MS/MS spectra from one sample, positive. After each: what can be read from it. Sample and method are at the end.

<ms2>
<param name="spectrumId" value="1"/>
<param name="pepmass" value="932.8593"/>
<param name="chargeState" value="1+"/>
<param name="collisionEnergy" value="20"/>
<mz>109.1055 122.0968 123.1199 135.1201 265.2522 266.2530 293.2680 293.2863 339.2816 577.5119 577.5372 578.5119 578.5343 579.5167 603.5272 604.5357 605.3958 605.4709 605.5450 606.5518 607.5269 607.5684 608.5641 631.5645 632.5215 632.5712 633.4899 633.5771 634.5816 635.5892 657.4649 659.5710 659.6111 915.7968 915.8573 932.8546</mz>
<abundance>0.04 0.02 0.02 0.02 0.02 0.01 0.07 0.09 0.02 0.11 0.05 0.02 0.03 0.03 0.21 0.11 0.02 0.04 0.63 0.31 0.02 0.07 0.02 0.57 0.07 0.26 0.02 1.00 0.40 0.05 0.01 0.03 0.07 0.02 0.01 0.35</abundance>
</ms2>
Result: triacylglycerol; TG 56:2; C59H110O6; [M+NH4]+. It comes off at 9.9 min.
Peak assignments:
932.8546 precursor
633.5771 C41H77O4+
631.5645 C41H75O4+
607.5684 C39H75O4+
605.5450 C39H73O4+

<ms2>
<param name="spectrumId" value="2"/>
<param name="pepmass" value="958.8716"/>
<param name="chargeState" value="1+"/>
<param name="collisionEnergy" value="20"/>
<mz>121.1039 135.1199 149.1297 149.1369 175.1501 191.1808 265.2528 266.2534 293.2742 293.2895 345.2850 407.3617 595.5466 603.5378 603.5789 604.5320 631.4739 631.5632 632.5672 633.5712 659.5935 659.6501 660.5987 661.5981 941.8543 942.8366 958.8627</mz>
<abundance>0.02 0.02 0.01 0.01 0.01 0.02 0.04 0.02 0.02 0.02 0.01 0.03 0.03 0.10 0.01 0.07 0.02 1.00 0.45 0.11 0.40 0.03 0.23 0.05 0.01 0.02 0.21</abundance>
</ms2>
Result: Ion C61H116NO6+, likely [M+NH4]+ of C61H112O6; structure open. Class: Glycerolipids. It comes off at 9.9 min.
Peak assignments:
659.5935 C43H79O4+
631.5632 C41H75O4+
604.5320 C38H70NO4+
603.5378 C39H71O4+

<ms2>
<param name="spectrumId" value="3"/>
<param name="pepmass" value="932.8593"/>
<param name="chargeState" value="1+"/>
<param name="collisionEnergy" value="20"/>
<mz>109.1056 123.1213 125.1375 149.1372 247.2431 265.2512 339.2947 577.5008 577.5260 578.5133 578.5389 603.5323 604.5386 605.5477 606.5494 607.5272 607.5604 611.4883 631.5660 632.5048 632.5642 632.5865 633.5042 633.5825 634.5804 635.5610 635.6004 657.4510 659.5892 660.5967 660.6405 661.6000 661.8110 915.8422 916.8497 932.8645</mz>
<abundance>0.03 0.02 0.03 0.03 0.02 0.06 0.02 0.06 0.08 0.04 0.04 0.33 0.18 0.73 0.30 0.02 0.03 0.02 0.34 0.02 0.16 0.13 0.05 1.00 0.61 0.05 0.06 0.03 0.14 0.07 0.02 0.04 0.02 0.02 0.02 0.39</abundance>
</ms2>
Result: Composition C59H114NO6+; not identified further. Class: Glycerolipids. It comes off at 9.9 min.
Peak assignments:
932.8645 precursor
660.5967 C42H78NO4+
635.6004 C41H79O4+
635.5610 C40H75O5+
634.5804 C40H76NO4+
633.5825 C41H77O4+
632.5865 C37H78NO6+
632.5642 C40H74NO4+
631.5660 C41H75O4+
605.5477 C39H73O4+
603.5323 C39H71O4+
578.5133 C36H68NO4+
265.2512 C18H33O+

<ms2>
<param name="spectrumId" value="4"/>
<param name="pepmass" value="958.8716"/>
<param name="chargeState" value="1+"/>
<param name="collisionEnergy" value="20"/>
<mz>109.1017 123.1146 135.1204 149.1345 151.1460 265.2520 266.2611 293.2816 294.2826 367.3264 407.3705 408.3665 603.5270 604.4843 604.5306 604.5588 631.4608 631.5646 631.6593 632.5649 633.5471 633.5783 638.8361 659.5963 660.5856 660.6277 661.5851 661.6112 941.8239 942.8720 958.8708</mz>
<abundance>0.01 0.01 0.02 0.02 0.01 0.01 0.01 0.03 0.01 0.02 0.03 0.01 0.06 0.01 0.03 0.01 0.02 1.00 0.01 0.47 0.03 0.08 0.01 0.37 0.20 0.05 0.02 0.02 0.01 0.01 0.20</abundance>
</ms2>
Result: Composition C61H116NO6+; not identified further. It comes off at 9.9 min.
Peak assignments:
958.8708 precursor
660.6277 C43H82NO3+
659.5963 C43H79O4+
633.5783 C41H77O4+
632.5649 C40H74NO4+
631.5646 C41H75O4+

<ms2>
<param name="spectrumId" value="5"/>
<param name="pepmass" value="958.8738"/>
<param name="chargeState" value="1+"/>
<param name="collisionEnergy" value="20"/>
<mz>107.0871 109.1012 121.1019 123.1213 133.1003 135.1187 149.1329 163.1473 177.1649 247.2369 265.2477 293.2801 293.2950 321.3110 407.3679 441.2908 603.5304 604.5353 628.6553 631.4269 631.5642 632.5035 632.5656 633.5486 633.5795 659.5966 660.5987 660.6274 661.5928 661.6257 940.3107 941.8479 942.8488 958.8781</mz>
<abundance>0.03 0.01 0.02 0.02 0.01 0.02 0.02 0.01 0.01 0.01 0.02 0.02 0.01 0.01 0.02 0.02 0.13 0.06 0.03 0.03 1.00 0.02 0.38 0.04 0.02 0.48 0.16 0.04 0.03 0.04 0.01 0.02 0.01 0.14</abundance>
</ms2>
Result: Composition C61H116NO6+; not identified further. Class: Glycerolipids. It comes off at 9.9 min.
Peak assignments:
958.8781 precursor
660.6274 C43H82NO3+
659.5966 C43H79O4+
633.5486 C40H73O5+
631.5642 C41H75O4+
603.5304 C39H71O4+

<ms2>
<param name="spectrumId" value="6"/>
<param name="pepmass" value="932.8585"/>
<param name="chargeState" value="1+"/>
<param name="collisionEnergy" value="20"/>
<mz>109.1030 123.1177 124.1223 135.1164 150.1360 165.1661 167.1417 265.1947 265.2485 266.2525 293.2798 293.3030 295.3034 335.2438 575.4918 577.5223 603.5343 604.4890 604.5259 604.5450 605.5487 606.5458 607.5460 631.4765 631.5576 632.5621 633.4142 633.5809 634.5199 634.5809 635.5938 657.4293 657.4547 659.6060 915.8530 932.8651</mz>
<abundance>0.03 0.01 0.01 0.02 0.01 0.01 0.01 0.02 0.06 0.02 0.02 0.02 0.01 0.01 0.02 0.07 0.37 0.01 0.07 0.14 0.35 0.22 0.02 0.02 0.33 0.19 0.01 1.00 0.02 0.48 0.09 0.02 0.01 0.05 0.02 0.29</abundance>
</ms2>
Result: Composition C59H114NO6+; not identified further. Class: Glycerolipids. It comes off at 10.0 min.
Peak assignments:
932.8651 precursor
635.5938 C41H79O4+
634.5809 C40H76NO4+
633.5809 C41H77O4+
632.5621 C40H74NO4+
606.5458 C38H72NO4+
605.5487 C39H73O4+
604.5259 C38H70NO4+
603.5343 C39H71O4+
577.5223 C37H69O4+

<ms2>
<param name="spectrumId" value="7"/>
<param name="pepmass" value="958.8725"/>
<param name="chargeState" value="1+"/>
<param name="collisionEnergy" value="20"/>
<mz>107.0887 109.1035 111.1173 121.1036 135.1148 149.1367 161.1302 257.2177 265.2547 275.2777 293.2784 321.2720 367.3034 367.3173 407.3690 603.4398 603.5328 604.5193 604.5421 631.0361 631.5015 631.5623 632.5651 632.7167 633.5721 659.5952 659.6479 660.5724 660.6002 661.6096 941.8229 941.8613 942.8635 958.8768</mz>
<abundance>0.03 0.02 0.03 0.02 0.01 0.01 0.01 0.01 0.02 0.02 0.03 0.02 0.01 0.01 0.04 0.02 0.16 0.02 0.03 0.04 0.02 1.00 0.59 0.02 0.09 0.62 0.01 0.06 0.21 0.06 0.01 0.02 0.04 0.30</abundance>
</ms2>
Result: Composition C61H116NO6+; not identified further. Class: Glycerolipids. It comes off at 10.0 min.
Peak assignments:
958.8768 precursor
661.6096 C43H81O4+
659.5952 C43H79O4+
632.5651 C40H74NO4+
631.5623 C41H75O4+
603.5328 C39H71O4+

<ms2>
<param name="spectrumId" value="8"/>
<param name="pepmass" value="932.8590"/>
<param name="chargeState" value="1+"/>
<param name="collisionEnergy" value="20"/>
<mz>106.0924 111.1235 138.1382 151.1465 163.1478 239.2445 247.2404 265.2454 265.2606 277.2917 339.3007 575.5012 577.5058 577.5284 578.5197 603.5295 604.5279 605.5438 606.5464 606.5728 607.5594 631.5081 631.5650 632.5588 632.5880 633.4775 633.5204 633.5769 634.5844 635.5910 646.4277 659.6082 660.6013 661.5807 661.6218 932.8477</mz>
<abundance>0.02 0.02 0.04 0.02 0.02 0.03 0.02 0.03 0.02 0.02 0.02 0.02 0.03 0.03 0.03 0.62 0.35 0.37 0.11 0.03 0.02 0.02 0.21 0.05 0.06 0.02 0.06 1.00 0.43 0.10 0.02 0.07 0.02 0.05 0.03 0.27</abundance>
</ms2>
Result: Composition C59H114NO6+; not identified further. Class: Glycerolipids. It comes off at 10.0 min.
Peak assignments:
661.5807 C42H77O5+
633.5769 C41H77O4+
632.5588 C40H74NO4+
631.5650 C41H75O4+
604.5279 C38H70NO4+
603.5295 C39H71O4+

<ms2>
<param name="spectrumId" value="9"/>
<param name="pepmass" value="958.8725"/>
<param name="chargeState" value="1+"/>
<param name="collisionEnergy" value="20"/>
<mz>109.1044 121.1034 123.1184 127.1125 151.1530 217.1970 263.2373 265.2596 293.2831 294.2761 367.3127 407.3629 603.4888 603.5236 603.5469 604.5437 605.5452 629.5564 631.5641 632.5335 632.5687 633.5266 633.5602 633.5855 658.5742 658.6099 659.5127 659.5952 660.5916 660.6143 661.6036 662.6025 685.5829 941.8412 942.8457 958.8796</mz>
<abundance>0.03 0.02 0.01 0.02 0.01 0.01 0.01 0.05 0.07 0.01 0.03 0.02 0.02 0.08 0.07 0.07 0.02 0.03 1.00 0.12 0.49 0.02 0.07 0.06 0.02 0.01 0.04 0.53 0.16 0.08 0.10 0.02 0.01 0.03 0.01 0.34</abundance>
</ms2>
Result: Lipid: TG 58:3 (C61H112O6, [M+NH4]+). It comes off at 10.0 min.
Peak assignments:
958.8796 precursor
660.6143 C39H82NO6+
660.5916 C42H78NO4+
659.5952 C43H79O4+
633.5855 C41H77O4+
631.5641 C41H75O4+
293.2831 C20H37O+

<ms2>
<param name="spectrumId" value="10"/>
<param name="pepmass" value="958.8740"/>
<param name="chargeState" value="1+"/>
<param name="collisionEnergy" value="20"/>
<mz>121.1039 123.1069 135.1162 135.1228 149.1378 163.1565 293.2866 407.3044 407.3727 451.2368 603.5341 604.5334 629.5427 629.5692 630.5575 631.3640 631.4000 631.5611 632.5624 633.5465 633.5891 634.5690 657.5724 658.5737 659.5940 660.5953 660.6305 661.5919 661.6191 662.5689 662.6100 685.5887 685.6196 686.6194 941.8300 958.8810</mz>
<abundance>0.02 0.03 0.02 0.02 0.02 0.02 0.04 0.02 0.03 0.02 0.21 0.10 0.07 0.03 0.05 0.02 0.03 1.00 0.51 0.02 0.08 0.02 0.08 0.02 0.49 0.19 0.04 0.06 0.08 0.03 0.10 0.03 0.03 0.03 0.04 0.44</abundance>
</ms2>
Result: Composition C61H116NO6+; not identified further. Class: Glycerolipids. It comes off at 10.0 min.
Peak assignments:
958.8810 precursor
662.6100 C42H80NO4+
659.5940 C43H79O4+
632.5624 C40H74NO4+
631.5611 C41H75O4+
604.5334 C38H70NO4+
603.5341 C39H71O4+

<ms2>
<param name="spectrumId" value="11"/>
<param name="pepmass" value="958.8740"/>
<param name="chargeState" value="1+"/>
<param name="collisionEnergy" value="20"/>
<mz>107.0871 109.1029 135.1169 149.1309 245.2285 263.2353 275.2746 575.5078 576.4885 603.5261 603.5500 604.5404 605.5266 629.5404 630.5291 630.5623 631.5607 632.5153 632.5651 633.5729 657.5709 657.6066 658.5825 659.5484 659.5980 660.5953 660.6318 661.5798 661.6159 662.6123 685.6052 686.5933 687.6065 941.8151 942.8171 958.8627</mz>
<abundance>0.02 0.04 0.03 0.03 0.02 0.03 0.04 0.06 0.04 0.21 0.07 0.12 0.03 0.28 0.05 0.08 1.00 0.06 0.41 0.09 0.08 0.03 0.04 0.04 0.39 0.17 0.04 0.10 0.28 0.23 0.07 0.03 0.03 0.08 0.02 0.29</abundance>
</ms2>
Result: Composition C61H116NO6+; not identified further. It comes off at 10.0 min.
Peak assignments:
662.6123 C42H80NO4+
661.6159 C43H81O4+
661.5798 C42H77O5+
660.5953 C42H78NO4+
659.5980 C43H79O4+
631.5607 C41H75O4+
630.5623 C37H76NO6+

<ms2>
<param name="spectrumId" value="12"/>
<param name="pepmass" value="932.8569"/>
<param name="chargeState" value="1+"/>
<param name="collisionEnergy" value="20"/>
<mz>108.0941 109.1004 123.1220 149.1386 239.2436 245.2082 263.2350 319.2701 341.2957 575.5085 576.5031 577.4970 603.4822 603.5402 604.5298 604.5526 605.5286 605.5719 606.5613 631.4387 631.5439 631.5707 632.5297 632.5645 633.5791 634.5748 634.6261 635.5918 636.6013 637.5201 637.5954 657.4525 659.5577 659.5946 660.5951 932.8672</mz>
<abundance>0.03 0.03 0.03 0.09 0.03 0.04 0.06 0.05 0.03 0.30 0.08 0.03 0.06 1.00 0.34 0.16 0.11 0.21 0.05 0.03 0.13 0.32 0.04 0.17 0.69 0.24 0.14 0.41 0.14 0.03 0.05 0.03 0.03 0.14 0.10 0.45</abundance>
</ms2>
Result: Composition C59H114NO6+; not identified further. Class: Glycerolipids. It comes off at 10.0 min.
Peak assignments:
932.8672 precursor
660.5951 C42H78NO4+
659.5946 C43H79O4+
635.5918 C41H79O4+
634.5748 C40H76NO4+
633.5791 C41H77O4+
632.5645 C40H74NO4+
604.5526 C35H74NO6+
604.5298 C38H70NO4+
263.2350 C18H31O+

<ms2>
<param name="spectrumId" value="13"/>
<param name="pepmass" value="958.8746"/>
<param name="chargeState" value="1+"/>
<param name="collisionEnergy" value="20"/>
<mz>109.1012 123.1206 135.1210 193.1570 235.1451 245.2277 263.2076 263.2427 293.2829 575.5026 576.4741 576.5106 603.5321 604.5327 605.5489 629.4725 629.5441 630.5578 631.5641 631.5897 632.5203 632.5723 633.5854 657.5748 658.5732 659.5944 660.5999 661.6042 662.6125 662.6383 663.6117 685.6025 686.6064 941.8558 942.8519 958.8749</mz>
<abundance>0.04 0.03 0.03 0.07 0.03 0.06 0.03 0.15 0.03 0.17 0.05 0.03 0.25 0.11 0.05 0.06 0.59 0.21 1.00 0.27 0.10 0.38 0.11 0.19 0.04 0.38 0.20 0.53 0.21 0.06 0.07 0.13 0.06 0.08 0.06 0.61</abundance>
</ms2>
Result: Composition C61H116NO6+; not identified further. Class: Glycerolipids. It comes off at 10.0 min.
Peak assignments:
958.8749 precursor
942.8519 C60H112NO6+ loss of CH4
941.8558 C61H113O6+ loss of NH3
662.6125 C42H80NO4+
659.5944 C43H79O4+
658.5732 C42H76NO4+
633.5854 C41H77O4+
632.5203 C39H70NO5+
631.5641 C41H75O4+
605.5489 C39H73O4+
603.5321 C39H71O4+
575.5026 C37H67O4+
245.2277 C18H29+
193.1570 C13H21O+
109.1012 C8H13+

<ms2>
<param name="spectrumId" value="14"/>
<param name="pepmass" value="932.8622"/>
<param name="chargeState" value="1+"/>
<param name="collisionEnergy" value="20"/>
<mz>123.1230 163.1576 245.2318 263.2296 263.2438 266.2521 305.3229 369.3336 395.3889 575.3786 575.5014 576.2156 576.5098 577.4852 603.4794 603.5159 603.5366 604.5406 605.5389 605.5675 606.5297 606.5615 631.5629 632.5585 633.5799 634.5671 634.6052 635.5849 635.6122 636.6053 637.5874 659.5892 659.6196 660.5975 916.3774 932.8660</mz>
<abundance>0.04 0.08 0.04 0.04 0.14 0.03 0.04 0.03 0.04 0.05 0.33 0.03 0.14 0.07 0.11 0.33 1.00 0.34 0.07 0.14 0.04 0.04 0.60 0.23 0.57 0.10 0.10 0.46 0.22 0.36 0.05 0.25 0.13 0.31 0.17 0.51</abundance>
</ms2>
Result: Composition C59H114NO6+; not identified further. Class: Glycerolipids. It comes off at 10.0 min.
Peak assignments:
932.8660 precursor
659.6196 C40H83O6+
633.5799 C41H77O4+
632.5585 C40H74NO4+
631.5629 C41H75O4+
603.5366 C39H71O4+
577.4852 C36H65O5+
575.5014 C37H67O4+

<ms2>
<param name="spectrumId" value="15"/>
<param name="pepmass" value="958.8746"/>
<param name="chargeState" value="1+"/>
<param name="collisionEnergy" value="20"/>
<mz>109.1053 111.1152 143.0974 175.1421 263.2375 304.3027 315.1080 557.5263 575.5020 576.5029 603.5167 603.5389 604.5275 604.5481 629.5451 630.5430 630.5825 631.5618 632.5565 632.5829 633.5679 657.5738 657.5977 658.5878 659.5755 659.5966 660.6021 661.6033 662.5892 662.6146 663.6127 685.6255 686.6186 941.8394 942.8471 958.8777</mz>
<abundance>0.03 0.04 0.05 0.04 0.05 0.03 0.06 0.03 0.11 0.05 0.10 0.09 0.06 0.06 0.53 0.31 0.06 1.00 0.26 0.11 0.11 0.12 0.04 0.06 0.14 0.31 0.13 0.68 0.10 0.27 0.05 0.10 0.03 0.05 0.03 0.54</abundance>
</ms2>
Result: Composition C61H116NO6+; not identified further. Class: Glycerolipids. It comes off at 10.0 min.
Peak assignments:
958.8777 precursor
659.5966 C43H79O4+
632.5829 C37H78NO6+
632.5565 C40H74NO4+
631.5618 C41H75O4+
630.5825 C41H76NO3+
630.5430 C40H72NO4+
629.5451 C41H73O4+
604.5481 C35H74NO6+
604.5275 C38H70NO4+
603.5389 C39H71O4+
575.5020 C37H67O4+
263.2375 C18H31O+

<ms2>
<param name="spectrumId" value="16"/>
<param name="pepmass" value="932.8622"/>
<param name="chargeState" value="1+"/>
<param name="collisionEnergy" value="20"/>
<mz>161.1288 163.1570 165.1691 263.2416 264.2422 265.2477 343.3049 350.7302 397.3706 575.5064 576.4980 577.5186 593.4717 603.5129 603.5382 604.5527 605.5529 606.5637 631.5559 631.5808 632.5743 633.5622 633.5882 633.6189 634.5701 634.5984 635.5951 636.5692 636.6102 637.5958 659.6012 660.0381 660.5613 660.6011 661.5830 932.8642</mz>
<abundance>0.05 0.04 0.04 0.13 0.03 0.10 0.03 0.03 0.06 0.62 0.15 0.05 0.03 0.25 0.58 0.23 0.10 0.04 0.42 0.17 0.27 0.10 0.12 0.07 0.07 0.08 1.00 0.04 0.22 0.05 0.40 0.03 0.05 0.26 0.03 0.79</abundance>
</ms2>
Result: Composition C59H114NO6+; not identified further. It comes off at 10.0 min.
Peak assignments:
932.8642 precursor
659.6012 C43H79O4+
635.5951 C41H79O4+
633.6189 C42H81O3+
605.5529 C39H73O4+
604.5527 C35H74NO6+
603.5382 C39H71O4+
577.5186 C37H69O4+
576.4980 C36H66NO4+
575.5064 C37H67O4+

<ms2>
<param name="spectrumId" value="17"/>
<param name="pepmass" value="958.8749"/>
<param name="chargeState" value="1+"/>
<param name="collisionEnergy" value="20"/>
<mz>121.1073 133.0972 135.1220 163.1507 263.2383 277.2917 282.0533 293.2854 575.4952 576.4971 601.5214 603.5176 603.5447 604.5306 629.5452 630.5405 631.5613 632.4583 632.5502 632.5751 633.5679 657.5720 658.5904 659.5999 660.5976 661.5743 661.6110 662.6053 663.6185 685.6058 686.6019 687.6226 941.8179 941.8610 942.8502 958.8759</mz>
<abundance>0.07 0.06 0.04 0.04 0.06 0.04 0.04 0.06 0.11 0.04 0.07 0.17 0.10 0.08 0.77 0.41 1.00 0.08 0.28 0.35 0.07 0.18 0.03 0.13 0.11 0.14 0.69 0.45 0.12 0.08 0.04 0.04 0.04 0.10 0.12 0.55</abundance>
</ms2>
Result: Composition C61H116NO6+; not identified further. Class: Glycerolipids. It comes off at 10.0 min.
Peak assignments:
958.8759 precursor
942.8502 C60H112NO6+ loss of CH4
662.6053 C42H80NO4+
661.6110 C43H81O4+
661.5743 C42H77O5+
659.5999 C43H79O4+
631.5613 C41H75O4+
630.5405 C40H72NO4+
629.5452 C41H73O4+
604.5306 C38H70NO4+
601.5214 C39H69O4+
293.2854 C20H37O+
263.2383 C18H31O+

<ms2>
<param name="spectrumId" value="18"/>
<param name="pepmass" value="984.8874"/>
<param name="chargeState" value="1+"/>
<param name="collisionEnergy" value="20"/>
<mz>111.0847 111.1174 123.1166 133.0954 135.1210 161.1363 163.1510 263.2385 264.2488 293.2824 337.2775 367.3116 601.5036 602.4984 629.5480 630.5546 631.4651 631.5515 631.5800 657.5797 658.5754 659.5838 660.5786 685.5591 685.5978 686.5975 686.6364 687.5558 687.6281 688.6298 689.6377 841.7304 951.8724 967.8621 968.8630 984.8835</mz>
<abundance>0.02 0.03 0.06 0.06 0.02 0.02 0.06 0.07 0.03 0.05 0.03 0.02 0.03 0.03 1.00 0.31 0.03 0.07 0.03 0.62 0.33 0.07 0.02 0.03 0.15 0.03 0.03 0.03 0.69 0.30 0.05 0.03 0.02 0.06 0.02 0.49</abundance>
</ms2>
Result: Composition C63H118NO6+; not identified further. Class: Glycerolipids. It comes off at 10.0 min.
Peak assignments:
984.8835 precursor
967.8621 C63H115O6+ loss of NH3
687.6281 C45H83O4+
658.5754 C42H76NO4+
657.5797 C43H77O4+
629.5480 C41H73O4+
293.2824 C20H37O+
263.2385 C18H31O+
123.1166 C9H15+

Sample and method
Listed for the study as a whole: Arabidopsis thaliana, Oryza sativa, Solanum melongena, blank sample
MS platform: Waters XEVO-G2QTOF
Title: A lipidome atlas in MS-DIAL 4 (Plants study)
